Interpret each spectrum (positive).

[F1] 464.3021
76.0396 / 53 [C2H6NO2+]
159.1171 / 33 [C12H15+]
253.1961 / 100 [C19H25+]
271.2060 / 51 [C19H27O+]
317.2264 / 33 [C24H29+]
335.2367 / 79 [C24H31O+]
353.2477 / 53 [C24H33O2+]
410.2693 / 37 [C26H36NO3+ loss of 3 H2O]
428.2795 / 42 [C26H38NO4+ loss of 2 H2O]
447.2383 / 45
Result: Composition C26H42NO6+; not identified further. Likely class: Steroids and steroid derivatives. Estimated probability 1.00. Observed at 3.2 min.

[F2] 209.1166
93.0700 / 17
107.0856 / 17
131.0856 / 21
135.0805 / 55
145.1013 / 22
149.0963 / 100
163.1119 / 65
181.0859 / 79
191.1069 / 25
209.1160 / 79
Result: Unassigned. Observed at 3.2 min.

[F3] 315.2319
95.0875 / 16
107.0876 / 21
130.0520 / 45
135.1189 / 22
159.1170 / 17 [C12H15+]
187.1121 / 16 [C13H15O+]
189.1276 / 25 [C13H17O+]
279.2107 / 23 [C21H27+ loss of 2 H2O]
297.2208 / 100 [C21H29O+ loss of H2O]
315.2312 / 70 [C21H31O2+ precursor]
Result: Composition C21H31O2+; not identified further. Likely class: Steroids and steroid derivatives. Estimated probability 1.00. Observed at 3.3 min.
Structure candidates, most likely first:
- 16-Dehydropregnenolone, CC(=O)C1=CCC2C3CC=C4CC(O)CCC4(C)C3CCC12C as [M+H]+ (30%)
- Alfaxalone, CC(=O)C1CCC2C3CCC4CC(O)CCC4(C)C3C(=O)CC12C as [M+H-H2O]+ (11%)
- 17alpha-hydroxypregnenolone, CC(=O)C1(O)CCC2C3CC=C4CC(O)CCC4(C)C3CCC21C as [M+H-H2O]+ (10%)
- something else (49%)

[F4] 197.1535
67.0546 / 22 [C5H7+]
81.0701 / 55 [C6H9+]
95.0857 / 44 [C7H11+]
133.1013 / 83 [C10H13+ loss of C2H8O2]
135.1169 / 24 [C10H15+ loss of C2H6O2]
137.1326 / 100 [C10H17+ loss of C2H4O2]
151.1120 / 62 [C10H15O+ loss of C2H6O]
161.1327 / 47 [C12H17+ loss of 2 H2O]
179.1070 / 26
179.1432 / 35 [C12H19O+ loss of H2O]
Result: Composition C12H21O2+; not identified further. Estimated probability 1.00. Observed at 3.3 min.

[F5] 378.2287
95.0857 / 20 [C7H11+]
109.1014 / 13 [C8H13+]
135.0806 / 18 [C9H11O+]
137.0963 / 17 [C9H13O+]
151.1121 / 15 [C10H15O+]
165.0913 / 100 [C10H13O2+]
205.1227 / 20 [C13H17O2+]
285.1848 / 12 [C19H25O2+ loss of C2H7NO3]
303.1952 / 28 [C19H27O3+ loss of C2H5NO2]
378.2289 / 29 [C21H32NO5+ precursor]
Result: Composition C21H32NO5+; not identified further. Likely class: Carboxylic acids and derivatives. Estimated probability 0.97. Observed at 3.4 min.

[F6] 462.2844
76.0397 / 7 [C2H6NO2+]
119.0857 / 7 [C9H11+]
199.1484 / 6 [C15H19+]
209.1329 / 100 [C16H17+]
227.1436 / 8 [C16H19O+]
287.2007 / 6 [C19H27O2+]
315.2110 / 8 [C24H27+]
333.2215 / 24 [C24H29O+]
351.2325 / 18 [C24H31O2+]
426.2647 / 13 [C26H36NO4+ loss of 2 H2O]
Result: Likely formula C26H39NO6 ([M+H]+, ion C26H40NO6+). Likely class: Steroids and steroid derivatives. Estimated probability 0.80. Observed at 3.4 min.
Structure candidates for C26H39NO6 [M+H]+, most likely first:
- CC(CCC(=O)NCC(=O)O)C1CCC2C3C(O)CC4=CC(=O)CCC4(C)C3CC(O)C12C (in silico) (10%)
- something else (90%)

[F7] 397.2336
84.0810 / 100 [C5H10N+]
129.1024 / 56 [C6H13N2O+]
130.0865 / 46 [C6H12NO2+]
165.1277 / 12 [C11H17O+]
173.0924 / 8 [C7H13N2O3+]
209.1176 / 21 [C12H17O3+]
251.1276 / 5 [C14H19O4+]
316.1908 / 6 [C19H26NO3+ loss of CH7NO3]
379.2234 / 24 [C20H31N2O5+ loss of H2O]
397.2356 / 8 [C20H33N2O6+ precursor]
Result: Likely formula C20H32N2O6 ([M+H]+, ion C20H33N2O6+). Estimated probability 0.91. Observed at 3.5 min.

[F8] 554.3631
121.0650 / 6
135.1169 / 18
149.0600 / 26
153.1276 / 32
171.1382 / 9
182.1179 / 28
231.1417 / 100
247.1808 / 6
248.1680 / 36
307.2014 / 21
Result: Unassigned. Observed at 3.6 min.

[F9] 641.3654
145.1014 / 16 [C11H13+]
149.1327 / 8 [C11H17+]
309.2574 / 57 [C23H33+]
337.2528 / 22 [C24H33O+]
355.2638 / 38 [C24H35O2+]
373.2742 / 13 [C24H37O3+]
412.2846 / 7 [C26H38NO3+]
430.2960 / 24 [C26H40NO4+]
448.3064 / 100 [C26H42NO5+]
449.3095 / 12
Result: Likely formula C32H49NO11 ([M+NH4]+, ion C32H53N2O11+). Likely class: Steroids and steroid derivatives. Estimated probability 0.98. Observed at 3.6 min.
Structure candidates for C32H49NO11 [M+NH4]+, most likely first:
- CC(CCC(=O)NCC(=O)O)C1CCC2C3CCC4CC(OC(=O)C(O)C(O)C(O)C(O)C=O)CCC4(C)C3CC(=O)C12C (in silico) (8%)
- CC(CCC(=O)NCC(=O)O)C1CCC2C3CCC4CC(OC5OC(C(=O)O)C(O)C(O)C5O)CCC4(C)C3CC(=O)C12C (in silico) (6%)
- something else (86%)

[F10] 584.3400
81.0702 / 6 [C6H9+]
147.1171 / 7 [C11H15+]
159.1172 / 16 [C12H15+]
161.1327 / 9 [C12H17+]
173.1327 / 6 [C13H17+]
213.1640 / 6 [C16H21+]
337.2530 / 14
355.2640 / 100 [C24H35O2+]
356.2675 / 7
373.2747 / 25 [C24H37O3+]
Result: Likely formula C30H46O10 ([M+NH4]+, ion C30H50NO10+). Likely class: Steroids and steroid derivatives. Estimated probability 0.95. Observed at 3.8 min.

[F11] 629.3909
109.1014 / 22 [C8H13+]
127.1119 / 15 [C8H15O+]
143.1069 / 22 [C8H15O2+]
145.1013 / 15 [C11H13+]
253.1953 / 39 [C19H25+]
281.2262 / 15 [C21H29+]
363.3051 / 22
381.3158 / 100
399.3264 / 100 [C27H43O2+]
417.3369 / 20 [C27H45O3+]
Result: Likely formula C33H56O11 ([M+H]+, ion C33H57O11+). Likely class: Steroids and steroid derivatives. Estimated probability 0.93. Observed at 3.8 min.

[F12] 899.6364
76.0397 / 13 [C2H6NO2+]
149.1328 / 4 [C11H17+]
158.0816 / 8 [C7H12NO3+]
201.1640 / 7 [C15H21+]
215.1799 / 7 [C16H23+]
321.2579 / 13 [C24H33+]
339.2689 / 19 [C24H35O+]
414.3010 / 100 [C26H40NO3+]
415.3043 / 10
432.3115 / 21 [C26H42NO4+]
Result: Composition C52H87N2O10+; not identified further. Likely class: Steroids and steroid derivatives. Estimated probability 1.00. Observed at 4.1 min.
Structure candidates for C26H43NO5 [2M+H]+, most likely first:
- Glycoursodeoxycholic acid, CC(CCC(=O)NCC(=O)O)C1CCC2C3C(O)CC4CC(O)CCC4(C)C3CCC12C (30%)
- glycodeoxycholic acid, CC(CCC(=O)NCC(=O)O)C1CCC2C3CCC4CC(O)CCC4(C)C3CC(O)C12C (6%)
- Glycohyodeoxycholic acid, CC(CCC(=O)NCC(=O)O)C1CCC2C3CC(O)C4CC(O)CCC4(C)C3CCC12C (5%)
- something else (59%)

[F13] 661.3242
164.0709 / 30 [C9H10NO2+]
166.0866 / 13 [C9H12NO2+]
180.1022 / 21 [C10H14NO2+]
329.1500 / 14 [C18H21N2O4+]
331.1654 / 53 [C18H23N2O4+]
343.1659 / 100 [C19H23N2O4+]
344.1692 / 9
494.2293 / 17 [C27H32N3O6+]
496.2451 / 7 [C27H34N3O6+]
508.2450 / 9 [C28H34N3O6+]
Result: Composition C36H45N4O8+; not identified further. Likely class: Tetrapyrroles and derivatives. Estimated probability 0.99. Observed at 4.1 min.

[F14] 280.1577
67.0547 / 32 [C5H7+]
81.0702 / 50 [C6H9+]
93.0700 / 18 [C7H9+]
95.0856 / 34 [C7H11+]
107.0856 / 23 [C8H11+]
109.1014 / 43 [C8H13+]
123.1169 / 35 [C9H15+]
133.1013 / 61 [C10H13+]
151.1120 / 89 [C10H15O+]
183.1382 / 100 [C11H19O2+ loss of CH7NO2S]
Result: Likely formula C12H22O4S ([M+NH4]+, ion C12H26NO4S+). Estimated probability 0.95. Observed at 4.3 min.

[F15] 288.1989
69.0703 / 41 [C5H9+]
81.0701 / 53 [C6H9+]
95.0857 / 76 [C7H11+]
137.1326 / 36 [C10H17+]
161.1328 / 79 [C12H17+]
169.1047 / 100 [C10H17S+]
179.1433 / 38 [C12H19O+]
211.1154 / 56 [C12H19OS+ loss of C3H11NO]
243.1415 / 70 [C13H23O2S+ loss of C2H7N]
271.1726 / 72 [C15H27O2S+ loss of NH3]
Result: Tentative composition C15H30NO2S+. Estimated probability 0.79. Observed at 4.3 min.

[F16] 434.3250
76.0397 / 100 [C2H6NO2+]
81.0703 / 19 [C6H9+]
85.0650 / 18 [C5H9O+]
95.0857 / 16 [C7H11+]
121.1014 / 14 [C9H13+]
135.1170 / 19 [C10H15+]
323.2733 / 44 [C24H35+]
341.2853 / 33 [C24H37O+ loss of C2H7NO3]
416.3170 / 70 [C26H42NO3+ loss of H2O]
417.3191 / 25
Result: Level 2: Glycolithocholic acid | C26H43NO4 | [M+H]+ | CC(CCC(=O)NCC(=O)O)C1CCC2C3CCC4CC(O)CCC4(C)C3CCC12C. Belongs to Lipids and lipid-like molecules > Steroids and steroid derivatives. Observed at 4.4 min.

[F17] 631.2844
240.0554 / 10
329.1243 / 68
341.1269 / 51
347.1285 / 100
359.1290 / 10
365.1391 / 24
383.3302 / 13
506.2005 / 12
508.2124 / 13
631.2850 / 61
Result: Not annotated. Observed at 4.4 min.

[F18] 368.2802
60.0813 / 17 [C3H10N+]
69.0703 / 43 [C5H9+]
81.0700 / 8 [C6H9+]
85.0286 / 100 [C4H5O2+]
95.0855 / 11 [C7H11+]
97.1011 / 10 [C7H13+]
109.1014 / 13 [C8H13+]
159.0768 / 8
171.0653 / 10
368.2798 / 69 [C21H38NO4+ precursor]
Result: Level 3: related to CAR 18:2, with -C4H8 (-56.0626 Da). That gives C21H37NO4 ([M+H]+). Most simply C4H8 fewer (shorter chain), position undetermined. Treat the relationship as a lead only. Observed at 4.5 min.

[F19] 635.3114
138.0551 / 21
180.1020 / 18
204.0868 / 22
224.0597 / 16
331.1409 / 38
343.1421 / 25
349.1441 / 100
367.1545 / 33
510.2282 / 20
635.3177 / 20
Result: Unassigned. Observed at 4.5 min.

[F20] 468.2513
136.0759 / 7 [C8H10NO+]
162.0911 / 2
164.0709 / 47 [C9H10NO2+]
180.1021 / 24 [C10H14NO2+]
283.1436 / 2
285.1593 / 12
343.1658 / 88 [C19H28KO3+]
344.1734 / 100 [C19H29KO3+•]
345.1772 / 7
468.2493 / 35 [C26H39KNO4+ precursor]
Result: Composition C26H39KNO4+; not identified further. Another ion of the same compound would help confirm this. Estimated probability 0.96. Observed at 4.5 min.

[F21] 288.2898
57.0705 / 7 [C4H9+]
70.0655 / 5
71.0859 / 7 [C5H11+]
81.0702 / 3 [C6H9+]
85.0284 / 4
85.1013 / 3 [C6H13+]
88.0759 / 14
106.0864 / 27
228.0483 / 7
288.2895 / 100 [C17H38NO2+ precursor]
Result: Composition C17H38NO2+; not identified further. Estimated probability 1.00. Observed at 4.6 min.

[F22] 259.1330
117.0699 / 2 [C9H9+]
145.0650 / 16 [C10H9O+]
149.0598 / 2 [C9H9O2+]
163.0762 / 3 [C10H11O2+ loss of C6H8O]
189.0550 / 28 [C11H9O3+ loss of C5H10]
210.0445 / 2
217.0865 / 3 [C13H13O3+ loss of C3H6]
227.1085 / 3
254.0334 / 2
259.1331 / 100 [C16H19O3+ precursor]
Result: Composition C16H19O3+; not identified further. Estimated probability 1.00. Observed at 4.7 min.

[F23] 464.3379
90.0551 / 99 [C3H8NO2+]
119.0856 / 22 [C9H11+]
135.1169 / 15 [C10H15+]
147.1167 / 13 [C11H15+]
161.1327 / 14 [C12H17+]
215.1803 / 20 [C16H23+]
229.1597 / 16 [C16H21O+]
321.2575 / 42 [C24H33+]
339.2689 / 55 [C24H35O+]
428.3166 / 100 [C27H42NO3+ loss of 2 H2O]
Result: Putatively Ala-DCA (C27H45NO5, [M+H]+): CC(NC(=O)CCC(C)C1CCC2C3CCC4CC(O)CCC4(C)C3CC(O)C12C)C(=O)O Ambiguous: Alanine conjugated chenodeoxycholic acid (CC(NC(=O)CCC(C)C1CCC2C3C(O)CC4CC(O)CCC4(C)C3CCC12C)C(=O)O) fits too. Observed at 4.8 min.

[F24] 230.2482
58.0657 / 50 [C3H8N+]
62.0606 / 7 [C2H8NO+]
69.0704 / 6 [C5H9+]
81.0702 / 5 [C6H9+]
126.0917 / 6
147.1172 / 6
153.1276 / 11
156.0810 / 10
185.1285 / 7
230.2481 / 100 [C14H32NO+ precursor]
Result: Composition C14H32NO+; not identified further. Estimated probability 0.96. Observed at 4.8 min.

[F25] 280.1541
107.0857 / 4 [C8H11+]
135.0806 / 8 [C9H11O+]
138.0549 / 4 [C7H8NO2+]
140.0707 / 21 [C7H10NO2+]
152.0708 / 64 [C8H10NO2+]
153.0786 / 3
220.1336 / 26 [C13H18NO2+ loss of C2H4O2]
230.1177 / 4 [C14H16NO2+ loss of CH6O2]
248.1282 / 37 [C14H18NO3+ loss of CH4O]
280.1542 / 100 [C15H22NO4+ precursor]
Result: Composition C15H22NO4+; not identified further. Estimated probability 0.97. Observed at 4.9 min.

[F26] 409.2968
67.0548 / 37 [C5H7+]
69.0703 / 100 [C5H9+]
81.0702 / 80 [C6H9+]
93.0699 / 49 [C7H9+]
109.1014 / 54 [C8H13+]
119.0856 / 40 [C9H11+]
133.1014 / 69 [C10H13+]
137.0599 / 51 [C8H9O2+]
151.1116 / 46 [C10H15O+]
235.1696 / 53 [C15H23O2+]
Result: Tentative composition C24H41O5+. Estimated probability 0.59. Observed at 4.9 min.

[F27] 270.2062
55.0548 / 15 [C4H7+]
81.0702 / 6 [C6H9+]
83.0857 / 6 [C6H11+]
86.0966 / 100 [C5H12N+]
88.0394 / 6
97.1013 / 19 [C7H13+]
125.0961 / 7 [C8H13O+]
146.1177 / 80 [C7H16NO2+]
210.1855 / 11 [C13H24NO+ loss of C2H4O2]
270.2067 / 14 [C15H28NO3+ precursor]
Result: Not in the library, but it fragments like FA 8:1 amide of leucine offset by +14.0157 = +CH2. So [M+H]+ of C15H27NO3. Most simply one more CH2 (methylated form or homolog), position undetermined. The link is tentative. Observed at 4.9 min.

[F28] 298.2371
69.0703 / 13 [C5H9+]
81.0701 / 6 [C6H9+]
86.0966 / 100 [C5H12N+]
93.0699 / 6 [C7H9+]
95.0856 / 5 [C7H11+]
107.0855 / 8 [C8H11+]
135.1169 / 9 [C10H15+]
146.1177 / 71 [C7H16NO2+]
238.2171 / 9 [C15H28NO+ loss of C2H4O2]
298.2382 / 11 [C17H32NO3+ precursor]
Result: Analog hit: FA 10:1 amide of leucine | [M+H]+ | delta +14.0157 | +CH2. So [M+H]+ of C17H31NO3. Suggests one more CH2 (methylated form or homolog). Observed at 5.2 min.

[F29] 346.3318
56.0501 / 5 [C3H6N+]
57.0703 / 5 [C4H9+]
58.0657 / 6 [C3H8N+]
74.0604 / 8 [C3H8NO+]
88.0760 / 12 [C4H10NO+]
118.0862 / 5 [C5H12NO2+]
122.0812 / 6 [C4H12NO3+]
298.3099 / 33 [C19H40NO+ loss of CH4O2]
299.3127 / 3
346.3320 / 100 [C20H44NO3+ precursor]
Result: Composition C20H44NO3+; not identified further. Likely class: Organonitrogen compounds. Estimated probability 0.98. Observed at 5.3 min.

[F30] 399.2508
55.0548 / 23 [C4H7+]
57.0704 / 62 [C4H9+]
83.0858 / 30 [C6H11+]
98.9843 / 13 [H4O4P+]
99.0442 / 67 [C5H7O2+]
101.0962 / 45 [C6H13O+]
143.0105 / 14 [C2H8O5P+]
184.0735 / 8
199.0731 / 100 [C6H16O5P+]
299.1616 / 37 [C12H28O6P+]
Result: Composition C18H40O7P+; not identified further. Likely class: Organic phosphoric acids and derivatives. Estimated probability 1.00. Observed at 5.3 min.

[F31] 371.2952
81.0702 / 35 [C6H9+]
95.0857 / 36 [C7H11+]
107.0857 / 23 [C8H11+]
109.1013 / 29 [C8H13+]
121.1014 / 22 [C9H13+]
135.1170 / 28 [C10H15+]
147.1171 / 26 [C11H15+]
149.1328 / 25 [C11H17+]
161.1326 / 28 [C12H17+]
371.2957 / 100 [C25H39O2+ precursor]
Result: Composition C25H39O2+; not identified further. Likely class: Steroids and steroid derivatives. Estimated probability 1.00. Observed at 5.4 min.

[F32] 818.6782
59.0497 / 38 [C3H7O+]
60.0449 / 81 [C2H6NO+]
264.2687 / 56 [C18H34N+]
265.2509 / 13
282.2790 / 100 [C18H36NO+]
300.2895 / 32 [C18H38NO2+]
620.5978 / 12 [C40H78NO3+]
638.6087 / 67 [C40H80NO4+]
639.6131 / 12
656.6177 / 18 [C40H82NO5+]
Result: Likely formula C46H91NO10 ([M+H]+, ion C46H92NO10+). Likely class: Sphingolipids. Estimated probability 0.96. Observed at 6.7 min.

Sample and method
Species: Homo sapiens
Mass spectrometer: Q Exactive
Preparation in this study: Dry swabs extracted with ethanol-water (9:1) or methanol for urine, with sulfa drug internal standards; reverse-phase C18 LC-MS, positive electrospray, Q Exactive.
Method: C18 positive ESI, Q Exactive
Material: urine
Extract: methanol
Clinical group: healthy
Title: Amerindians UrbanizationGradient
Keywords: feces, urine, skin, urban
Repository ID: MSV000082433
